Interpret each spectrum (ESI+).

{"Spectrum": "F1", "PrecursorMz": 230.1032, "ChargeState": "1+", "mzs": [106.0413, 108.0571, 133.0523, 134.0546, 135.0678, 150.0795, 162.0787, 163.0799, 202.1094], "intensities": [14.2, 5.6, 93.0, 4.9, 17.9, 15.8, 100.0, 6.9, 11.6], "ion": ["C5H4N3+ (C6H8N2O lost)", "", "C6H5N4+ (C5H7NO lost)", "", "C6H7N4+ (C5H5NO lost)", "", "C7H8N5+ (C4H4O lost)", "", "C10H12N5+ (CO lost)"]}
Assignment: Tentative composition C11H12N5O+. Likely class: Imidazopyrimidines. RT 3.5 min.

{"Spectrum": "F2", "PrecursorMz": 467.2615, "ChargeState": "1+", "mzs": [112.0769, 113.0786, 120.0800, 121.0658, 122.0713, 231.1487, 259.1436, 260.1492, 285.1614, 302.1897, 330.1875, 396.2346], "intensities": [25.5, 6.6, 4.3, 100.0, 5.3, 11.8, 12.6, 4.5, 10.2, 12.7, 5.2, 5.3], "ion": ["C6H10NO+", "", "C8H10N+", "C8H9O+", "", "C14H19N2O+", "", "", "", "", "C23H24NO+ (C3H11N3O3 lost)", ""]}
Assignment: Ion formula C26H35N4O4+; adduct and structure open. Likely class: Carboxylic acids and derivatives. RT 3.9 min.

{"Spectrum": "F3", "PrecursorMz": 346.1259, "ChargeState": "1+", "mzs": [97.9991, 101.9605, 110.1306, 112.0740, 115.0601, 117.0695, 120.0592, 120.0985, 122.0630, 131.0490, 131.9505, 132.0534, 135.0808, 138.9992, 139.9747, 145.0640, 147.0420, 147.0796, 156.9779, 157.0715, 173.0610, 174.0659, 175.0767, 176.0762, 191.0740, 192.0678, 200.9122, 201.0676, 203.0705, 204.0730, 205.0754, 212.9239, 261.1119, 272.1298, 273.1356, 300.1196], "intensities": [17.7, 14.3, 11.8, 12.0, 10.2, 57.6, 12.5, 13.3, 11.8, 13.0, 11.8, 19.9, 14.3, 11.3, 11.0, 21.0, 19.9, 32.2, 12.8, 14.1, 100.0, 18.7, 49.1, 11.8, 29.4, 13.0, 10.5, 10.7, 89.3, 30.2, 13.3, 15.1, 12.0, 26.1, 10.5, 17.7], "ion": ["", "", "", "", "", "C9H9+", "", "", "", "C9H7O+", "", "", "C9H11O+", "", "", "C10H9O+", "", "C10H11O+ (C8H9NO5 lost)", "", "", "C11H9O2+ (C7H11NO4 lost)", "", "C11H11O2+ (C7H9NO4 lost)", "", "", "C10H10NO3+ (C8H10O3 lost)", "", "", "C12H11O3+ (C6H9NO3 lost)", "", "", "", "", "C16H18NO3+ (C2H2O3 lost)", "", ""]}
Assignment: C18H19NO6, [M+H]+: 1-{[(4-ethyl-2-oxo-2H-chromen-7-yl)oxy]acetyl}-L-proline or an isomer (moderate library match). c1(OCC(=O)N2CCCC2C(=O)O)ccc2c(CC)cc(=O)oc2c1. RT 4.0 min.

{"Spectrum": "F4", "PrecursorMz": 346.1261, "ChargeState": "1+", "mzs": [100.0757, 105.0349, 106.1362, 107.0517, 108.0517, 112.0457, 112.0778, 115.0209, 115.0533, 116.0634, 117.0702, 118.0756, 119.0515, 119.0871, 127.0557, 128.0699, 131.0510, 133.0706, 145.0637, 147.0441, 147.0813, 150.0658, 155.0508, 157.9993, 173.0600, 174.0619, 175.0396, 175.0764, 191.0729, 192.0807, 201.0684, 202.8519, 203.0713, 239.2782, 272.1303, 273.1321], "intensities": [16.3, 5.7, 5.1, 6.5, 5.0, 5.7, 10.8, 4.9, 15.3, 5.2, 51.6, 8.6, 5.1, 11.4, 6.1, 11.2, 5.1, 10.5, 29.8, 10.5, 22.3, 6.1, 5.1, 5.3, 100.0, 12.2, 10.5, 21.2, 22.8, 5.3, 8.3, 6.3, 78.3, 5.2, 26.7, 5.8], "ion": ["C5H10NO+", "", "", "", "", "", "C6H10NO+", "", "C9H7+", "", "C9H9+", "", "", "C9H11+", "C10H7+", "C6H10NO2+", "C9H7O+", "", "C10H9O+", "C9H7O2+ (C9H13NO4 lost)", "C10H11O+ (C8H9NO5 lost)", "", "", "", "C11H9O2+ (C7H11NO4 lost)", "", "C10H7O3+ (C8H13NO3 lost)", "C11H11O2+ (C7H9NO4 lost)", "", "", "C16H9+ (C2H11NO6 lost)", "", "C12H11O3+ (C6H9NO3 lost)", "", "C16H18NO3+ (C2H2O3 lost)", ""]}
Assignment: Tentative: 1-{[(4-ethyl-2-oxo-2H-chromen-7-yl)oxy]acetyl}-L-proline (C18H19NO6, [M+H]+), CCc1cc(=O)oc2cc(OCC(=O)N3CCCC3C(=O)O)ccc12, or a close isomer. RT 4.1 min.

{"Spectrum": "F5", "PrecursorMz": 439.1945, "ChargeState": "1+", "mzs": [119.0613, 120.0823, 121.0766, 122.0776, 147.0567, 148.0599, 149.0717, 175.0514, 176.0571, 217.1331, 218.1311, 245.1291, 246.1255, 247.1291], "intensities": [10.1, 13.7, 31.8, 5.6, 100.0, 13.2, 7.8, 45.4, 4.9, 4.2, 6.2, 9.6, 87.2, 18.5], "ion": ["C7H7N2+", "C8H10N+ phenylalanine immonium", "C7H9N2+", "", "C8H7N2O+ (piece *N1CC(=O)Nc2ccccc21)", "", "C8H9N2O+ (piece *N1CC(=O)Nc2ccccc21)", "C9H7N2O2+ (piece *C(=O)N1CC(=O)Nc2ccccc21)", "", "C13H17N2O+", "", "C14H17N2O2+ (C9H10N2O3 lost)", "", ""]}
Assignment: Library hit: CC(C)C(NC(=O)N1CC(=O)Nc2ccccc21)C(=O)NC(Cc1ccccc1)C(=O)O; C23H26N4O5; [M+H]+. RT 4.3 min.

{"Spectrum": "F6", "PrecursorMz": 293.1266, "ChargeState": "1+", "mzs": [103.0550, 105.0709, 106.0744, 116.0508, 144.0454, 145.0484, 204.0793, 233.0827, 248.1042], "intensities": [19.1, 70.8, 9.2, 12.3, 100.0, 13.3, 5.5, 13.8, 6.1], "ion": ["C8H7+ (C10H10N2O2 lost)", "C8H9+ (piece *C(C)c1ccccc1)", "", "C8H6N+ (C10H11NO2 lost)", "C9H6NO+ (C9H11NO lost)", "", "C15H10N+ (C3H7NO2 lost)", "", ""]}
Assignment: Neutral formula C18H16N2O2 ([M+H]+); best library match 2-(1H-indol-3-yl)-2-oxo-N-[(1R)-1-phenylethyl]acetamide, SMILES CC(NC(=O)C(=O)c1c[nH]c2ccccc12)c1ccccc1. RT 5.3 min.

{"Spectrum": "F7", "PrecursorMz": 680.4720, "ChargeState": "1+", "mzs": [118.9776, 214.2616, 215.9358, 226.9539, 256.8261, 267.0106, 283.2578, 324.3816, 327.0826, 366.3235, 383.1411, 384.1477, 399.0720, 419.4804, 419.8963, 423.6526, 439.2050, 440.2074, 495.2665, 496.2709, 497.2736, 516.3781, 551.3273, 552.3246, 553.3401, 564.8585, 567.4868, 607.1727, 607.3919, 608.3975, 610.3892, 663.4563, 664.4498, 676.3842, 677.4385, 678.4699], "intensities": [7.4, 6.6, 7.2, 7.4, 6.3, 6.4, 7.5, 7.2, 29.3, 7.4, 32.8, 14.9, 6.7, 7.2, 6.7, 8.9, 64.1, 24.5, 100.0, 33.0, 10.8, 7.5, 64.7, 25.3, 7.9, 6.2, 6.3, 7.1, 35.1, 27.5, 6.2, 28.6, 8.8, 6.4, 13.8, 9.2], "ion": ["", "", "", "", "", "", "", "", "", "", "C22H24O4P+", "", "", "", "", "", "C26H32O4P+", "", "C30H40O4P+ (C12H27N lost)", "", "", "", "C34H48O4P+ (C8H19N lost)", "C33H47NO4P+ (C9H20 lost)", "C34H50O4P+ (C8H17N lost)", "", "", "", "C38H56O4P+ (C4H11N lost)", "", "", "C42H64O4P+ (NH3 lost)", "C41H63NO4P+ (CH4 lost)", "", "", ""]}
Assignment: Ion formula C42H67NO4P+; adduct and structure open. RT 8.4 min.

{"Spectrum": "F8", "PrecursorMz": 680.4712, "ChargeState": "1+", "mzs": [113.8670, 122.1024, 207.8516, 240.8602, 252.8674, 284.1061, 320.2477, 327.0768, 347.7697, 381.1391, 381.6960, 383.1438, 384.1420, 401.1225, 407.2364, 439.1994, 440.2119, 495.2645, 496.2726, 497.2703, 551.3282, 552.3314, 578.0184, 592.3607, 595.1008, 607.3871, 608.3982, 643.5266, 663.4539, 664.4359, 664.4688, 677.4573, 678.4622, 678.5042, 678.5498, 680.4724], "intensities": [5.1, 6.4, 5.1, 6.3, 5.1, 5.9, 5.3, 8.1, 8.3, 6.3, 5.2, 34.1, 6.7, 5.6, 5.6, 59.0, 11.7, 100.0, 19.5, 11.6, 62.2, 30.1, 6.4, 5.3, 6.0, 33.5, 17.4, 5.2, 17.2, 5.2, 9.5, 8.0, 5.4, 7.3, 5.6, 15.9], "ion": ["", "", "", "", "", "", "", "C18H16O4P+", "", "", "", "C22H24O4P+", "", "", "C23H36O4P+", "C26H32O4P+", "", "C30H40O4P+ (C12H27N lost)", "", "", "C34H48O4P+ (C8H19N lost)", "", "", "", "", "C38H56O4P+ (C4H11N lost)", "", "", "C42H64O4P+ (NH3 lost)", "", "", "", "", "", "", ""]}
Assignment: Ion formula C42H67NO4P+; adduct and structure open. RT 8.4 min.

{"Spectrum": "F9", "PrecursorMz": 122.0957, "ChargeState": "1+", "mzs": [106.0654, 107.0238, 107.0727, 108.0889, 120.0787], "intensities": [28.1, 34.8, 100.0, 24.4, 26.2], "ion": ["C7H8N+ (CH4 lost)", "", "", "", ""]}
Assignment: C8H12N+; most likely C8H11N as [M+H]+. No structure assigned. RT 8.5 min.
Structure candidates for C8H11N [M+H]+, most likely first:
  N,N-Dimethylaniline, CN(C)c1ccccc1: 0.34
  5-Ethyl-2-methylpyridine, CCc1ccc(C)nc1: 0.06
  2,4,6-Trimethylpyridine, Cc1cc(C)nc(C)c1: 0.06
  2,4-Dimethylaniline, Cc1ccc(N)c(C)c1: 0.05
  other: 0.49

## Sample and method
MS platform: maXis
Study design: Spectral library of NIH Natural Product Library compounds, each acquired as a single pure compound at 10 µM in methanol by LC-MS/MS. There is no biological comparison; the runs serve as reference spectra.
This injection: run type: standard; method: Bruker maXis qTOF, positive ESI, C18 reversed phase LC-MS/MS; material: natural product library compound MLS001140519
Dataset: NIH Natural Products Library
